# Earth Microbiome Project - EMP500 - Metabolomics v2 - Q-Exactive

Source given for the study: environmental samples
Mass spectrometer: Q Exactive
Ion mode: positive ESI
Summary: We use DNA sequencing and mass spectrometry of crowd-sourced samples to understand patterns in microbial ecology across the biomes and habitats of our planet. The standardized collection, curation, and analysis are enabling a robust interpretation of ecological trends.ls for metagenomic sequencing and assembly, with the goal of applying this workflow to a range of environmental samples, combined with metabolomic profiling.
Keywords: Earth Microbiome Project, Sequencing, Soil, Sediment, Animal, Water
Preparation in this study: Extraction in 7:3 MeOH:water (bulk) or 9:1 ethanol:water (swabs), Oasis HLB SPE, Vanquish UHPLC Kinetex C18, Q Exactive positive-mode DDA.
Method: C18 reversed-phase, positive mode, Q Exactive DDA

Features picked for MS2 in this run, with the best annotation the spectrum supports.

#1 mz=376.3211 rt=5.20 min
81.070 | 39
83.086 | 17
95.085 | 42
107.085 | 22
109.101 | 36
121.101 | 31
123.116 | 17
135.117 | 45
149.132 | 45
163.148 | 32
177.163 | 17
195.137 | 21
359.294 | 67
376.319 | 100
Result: Ion formula C24H42NO2+; adduct and structure open.
Peak assignments: m/z 81.070 C6H9+; m/z 83.086 C6H11+; m/z 95.085 C7H11+; m/z 107.085 C8H11+; m/z 109.101 C8H13+; m/z 123.116 C9H15+; m/z 135.117 C10H15+; m/z 149.132 C11H17+; m/z 163.148 C12H19+; m/z 177.163 C13H21+ loss of C11H21NO2; m/z 195.137 C12H19O2+ loss of C12H23N; m/z 359.294 C24H39O2+ loss of NH3; m/z 376.319 C24H42NO2+ precursor

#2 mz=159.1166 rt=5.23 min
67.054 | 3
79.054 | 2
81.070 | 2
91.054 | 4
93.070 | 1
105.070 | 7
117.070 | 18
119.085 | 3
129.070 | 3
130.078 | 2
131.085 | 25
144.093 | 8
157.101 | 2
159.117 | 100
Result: Ion formula C12H15+; adduct and structure open.
Peak assignments: m/z 67.054 C5H7+ loss of C7H8; m/z 79.054 C6H7+ loss of C6H8; m/z 81.070 C6H9+ loss of C6H6; m/z 91.054 C7H7+ loss of C5H8; m/z 105.070 C8H9+ loss of C4H6; m/z 117.070 C9H9+ loss of C3H6; m/z 119.085 C9H11+ loss of C3H4; m/z 129.070 C10H9+ loss of C2H6; m/z 131.085 C10H11+ loss of C2H4; m/z 144.093 C11H12+•; m/z 159.117 C12H15+ precursor

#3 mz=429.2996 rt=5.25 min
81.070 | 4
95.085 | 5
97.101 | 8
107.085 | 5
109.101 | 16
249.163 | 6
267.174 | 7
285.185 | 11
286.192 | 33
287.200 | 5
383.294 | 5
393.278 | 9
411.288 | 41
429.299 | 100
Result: Ion formula C27H41O4+; adduct and structure open.
Peak assignments: m/z 81.070 C6H9+; m/z 95.085 C7H11+; m/z 97.101 C7H13+; m/z 107.085 C8H11+; m/z 109.101 C8H13+; m/z 267.174 C19H23O+ loss of C8H18O3; m/z 285.185 C19H25O2+ loss of C8H16O2; m/z 286.192 C19H26O2+•; m/z 287.200 C19H27O2+ loss of C8H14O2; m/z 383.294 C26H39O2+ loss of CH2O2; m/z 393.278 C27H37O2+ loss of 2 H2O; m/z 411.288 C27H39O3+ loss of H2O; m/z 429.299 C27H41O4+ precursor

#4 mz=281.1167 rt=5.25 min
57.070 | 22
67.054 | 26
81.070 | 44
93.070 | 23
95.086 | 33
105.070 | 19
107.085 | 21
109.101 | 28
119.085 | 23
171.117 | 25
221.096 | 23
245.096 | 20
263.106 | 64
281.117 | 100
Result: Ion formula C18H17O3+; adduct and structure open.
Peak assignments: m/z 57.070 C4H9+; m/z 67.054 C5H7+; m/z 81.070 C6H9+; m/z 93.070 C7H9+ loss of C11H8O3; m/z 95.086 C7H11+ loss of C11H6O3; m/z 105.070 C8H9+ loss of C10H8O3; m/z 107.085 C8H11+ loss of C10H6O3; m/z 119.085 C9H11+ loss of C9H6O3; m/z 221.096 C16H13O+ loss of C2H4O2; m/z 245.096 C18H13O+ loss of 2 H2O; m/z 263.106 C18H15O2+ loss of H2O; m/z 281.117 C18H17O3+ precursor

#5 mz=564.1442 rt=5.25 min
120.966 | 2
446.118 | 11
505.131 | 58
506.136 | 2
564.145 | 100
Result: No annotation.

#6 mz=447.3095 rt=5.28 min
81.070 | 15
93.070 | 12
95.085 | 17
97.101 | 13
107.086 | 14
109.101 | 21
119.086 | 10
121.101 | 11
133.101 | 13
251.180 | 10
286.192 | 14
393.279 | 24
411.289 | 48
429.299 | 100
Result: Ion formula C27H43O5+; adduct and structure open.
Peak assignments: m/z 81.070 C6H9+; m/z 93.070 C7H9+; m/z 95.085 C7H11+; m/z 97.101 C7H13+; m/z 107.086 C8H11+; m/z 109.101 C8H13+; m/z 119.086 C9H11+; m/z 286.192 C19H26O2+•; m/z 393.279 C27H37O2+ loss of 3 H2O; m/z 411.289 C27H39O3+ loss of 2 H2O; m/z 429.299 C27H41O4+ loss of H2O

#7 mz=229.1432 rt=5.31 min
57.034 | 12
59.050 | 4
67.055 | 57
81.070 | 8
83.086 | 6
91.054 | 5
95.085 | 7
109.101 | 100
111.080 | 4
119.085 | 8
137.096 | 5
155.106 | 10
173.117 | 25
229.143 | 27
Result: Likely formula C12H20O4 ([M+H]+, ion C12H21O4+).
Peak assignments: m/z 57.034 C3H5O+ loss of C9H16O3; m/z 67.055 C5H7+ loss of C7H14O4; m/z 81.070 C6H9+ loss of C6H12O4; m/z 83.086 C6H11+ loss of C6H10O4; m/z 91.054 C7H7+ loss of C5H14O4; m/z 95.085 C7H11+ loss of C5H10O4; m/z 109.101 C8H13+ loss of C4H8O4; m/z 119.085 C9H11+ loss of C3H10O4; m/z 137.096 C9H13O+ loss of C3H8O3; m/z 155.106 C9H15O2+ loss of C3H6O2; m/z 173.117 C9H17O3+ loss of C3H4O; m/z 229.143 C12H21O4+ precursor

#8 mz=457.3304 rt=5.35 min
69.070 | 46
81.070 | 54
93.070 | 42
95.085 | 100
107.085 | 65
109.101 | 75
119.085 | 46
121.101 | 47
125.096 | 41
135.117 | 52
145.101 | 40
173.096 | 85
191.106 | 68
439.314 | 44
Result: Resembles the [M+H]+ spectrum of Ergosterol peroxide (CC(C)C(C)C=CC(C)C1CCC2C1(C)CCC1C23C=CC2(CC(O)CCC12C)OO3, m/z 429.3363); the precursor differs by +CO. Ion C29H45O4+, neutral C29H44O4. The scaffold is a hypothesis.
Peak assignments: m/z 69.070 C5H9+; m/z 81.070 C6H9+; m/z 93.070 C7H9+; m/z 95.085 C7H11+; m/z 107.085 C8H11+; m/z 109.101 C8H13+; m/z 119.085 C9H11+; m/z 125.096 C8H13O+; m/z 135.117 C10H15+; m/z 145.101 C11H13+; m/z 173.096 C12H13O+; m/z 191.106 C12H15O2+

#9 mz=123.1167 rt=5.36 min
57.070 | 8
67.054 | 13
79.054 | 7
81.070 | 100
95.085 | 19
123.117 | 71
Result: Ion formula C9H15+; adduct and structure open. Possibly formed in the source.
Peak assignments: m/z 57.070 C4H9+ loss of C5H6; m/z 67.054 C5H7+ loss of C4H8; m/z 79.054 C6H7+ loss of C3H8; m/z 81.070 C6H9+ loss of C3H6; m/z 95.085 C7H11+ loss of C2H4; m/z 123.117 C9H15+ precursor

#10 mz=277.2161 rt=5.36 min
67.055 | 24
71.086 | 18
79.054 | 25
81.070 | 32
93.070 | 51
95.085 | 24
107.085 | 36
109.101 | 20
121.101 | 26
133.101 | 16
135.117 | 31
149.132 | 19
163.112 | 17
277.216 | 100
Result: Ion formula C18H29O2+; adduct and structure open.
Peak assignments: m/z 67.055 C5H7+; m/z 71.086 C5H11+; m/z 79.054 C6H7+ loss of C12H22O2; m/z 81.070 C6H9+ loss of C12H20O2; m/z 93.070 C7H9+ loss of C11H20O2; m/z 95.085 C7H11+ loss of C11H18O2; m/z 107.085 C8H11+ loss of C10H18O2; m/z 109.101 C8H13+ loss of C10H16O2; m/z 135.117 C10H15+ loss of C8H14O2; m/z 149.132 C11H17+ loss of C7H12O2; m/z 163.112 C11H15O+ loss of C7H14O; m/z 277.216 C18H29O2+ precursor

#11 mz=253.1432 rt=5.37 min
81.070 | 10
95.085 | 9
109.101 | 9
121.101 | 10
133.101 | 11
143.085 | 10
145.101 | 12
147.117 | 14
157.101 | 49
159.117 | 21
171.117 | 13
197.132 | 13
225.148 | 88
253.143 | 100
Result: Likely formula C14H20O4 ([M+H]+, ion C14H21O4+).
Peak assignments: m/z 81.070 C6H9+ loss of C8H12O4; m/z 95.085 C7H11+ loss of C7H10O4; m/z 109.101 C8H13+ loss of C6H8O4; m/z 143.085 C11H11+ loss of C3H10O4; m/z 145.101 C11H13+ loss of C3H8O4; m/z 147.117 C11H15+ loss of C3H6O4; m/z 157.101 C12H13+ loss of C2H8O4; m/z 159.117 C12H15+ loss of C2H6O4; m/z 171.117 C13H15+ loss of CH6O4; m/z 225.148 C13H21O3+ loss of CO; m/z 253.143 C14H21O4+ precursor

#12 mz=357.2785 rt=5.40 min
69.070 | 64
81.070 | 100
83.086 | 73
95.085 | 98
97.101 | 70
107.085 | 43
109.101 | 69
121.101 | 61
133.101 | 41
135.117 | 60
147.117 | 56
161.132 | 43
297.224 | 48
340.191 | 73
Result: Ion formula C24H37O2+; adduct and structure open.
Peak assignments: m/z 69.070 C5H9+; m/z 81.070 C6H9+; m/z 83.086 C6H11+; m/z 95.085 C7H11+; m/z 97.101 C7H13+; m/z 107.085 C8H11+; m/z 109.101 C8H13+; m/z 135.117 C10H15+; m/z 147.117 C11H15+; m/z 161.132 C12H17+ loss of C12H20O2
